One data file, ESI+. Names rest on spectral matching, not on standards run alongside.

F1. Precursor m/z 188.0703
146.0587 100 C9H8NO+ (loss of C2H2O)
118.0643 70 C8H8N+ (loss of C3H2O2)
143.0720 60
144.0801 58 C10H10N+ (loss of CO2)
188.0682 47 precursor
115.0537 47 C9H7+ (loss of C2H3NO2)
170.0589 20 C11H8NO+ (loss of H2O)
147.0649 20
135.0198 18
91.0528 16 C7H7+ (loss of C4H3NO2)
163.9348 15
145.0869 15
134.0641 14
164.0712 14
168.1004 14
130.0664 13 C9H8N+ (loss of C2H2O2)
181.9469 13
118.9458 13
127.0564 13
128.9611 13
115.9714 13
100.9636 12
160.0757 12 C10H10NO+ (loss of CO)
128.0632 12
150.9803 12
124.9851 12
144.0292 12
113.9656 12
Annotation: The ion is C11H10NO2+. Retention 1.2 min.

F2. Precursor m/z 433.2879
433.2870 100 precursor
177.0481 45 C9H9N2S+
195.0584 39 C9H11N2OS+
226.9505 25
415.2762 11 C25H39N2OS+ (loss of H2O)
178.0499 8
283.2639 7 C18H35O2+
196.0600 7
431.3581 6
158.9641 5
151.0344 5
136.0203 5 C7H6NS+
296.8764 4
184.8933 3
150.0353 3
107.0830 3 C3H11N2O2+
197.0546 3
228.9553 3
177.0811 3
284.2717 3
90.9790 3
123.0947 3
193.0428 3 C9H9N2OS+
176.1422 3 C12H18N+
198.0633 3
365.1393 3
109.0110 3 C6H5S+
151.1005 3
Annotation: C25H41N2O2S+; most likely C25H40N2O2S as [M+H]+. No structure assigned. Retention 13.3 min.
Structure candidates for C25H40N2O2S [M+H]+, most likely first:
  CCCCCCCCCCCCCCCC(=O)OCCNc1nc2ccccc2s1 (in silico): 0.12
  none of these: 0.88

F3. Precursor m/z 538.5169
282.2798 100 C18H36NO+
536.5762 55
300.2881 52 C18H38NO2+
283.2814 32
538.5133 13 precursor
301.2939 11
284.2939 10 C18H38NO+
536.5179 8
254.2471 5 C16H32NO+
310.3086 5 C20H40NO+
184.8862 5
285.3065 4
Annotation: C34H68NO3+; most likely C34H67NO3 as [M+H]+. No structure assigned. Retention 13.5 min.
Structure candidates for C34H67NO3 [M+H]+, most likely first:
  2-(hexadecanoylamino)ethyl hexadecanoate, CCCCCCCCCCCCCCCC(=O)NCCOC(=O)CCCCCCCCCCCCCCC: 0.15
  none of these: 0.85

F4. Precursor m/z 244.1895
226.1791 100 C13H24NO2+ (loss of H2O)
208.1673 23
180.1729 19 C12H22N+ (loss of CH2O2 + H2O)
198.1841 16 C12H24NO+ (loss of CH2O2)
173.1322 13 C13H17+ (loss of H9NO3)
163.1447 9
227.1801 8
181.1569 7 C12H21O+ (loss of CH5NO2)
191.1434 7
209.1561 5
128.0611 4
Annotation: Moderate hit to N-Undecanoylglycine, CCCCCCCCCCC(=O)NCC(=O)O; C13H25NO3 as [M+H]+. The formula is firmer than the structure. Branching and double-bond position are not determined by this spectrum. Retention 6.1 min.

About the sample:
Organism or sample type: Streptococcus sp. C150
Mass spectrometer: maXis
This injection: material: biofilm extract
Project: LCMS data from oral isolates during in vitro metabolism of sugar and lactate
Tags: oral bacteria
Repository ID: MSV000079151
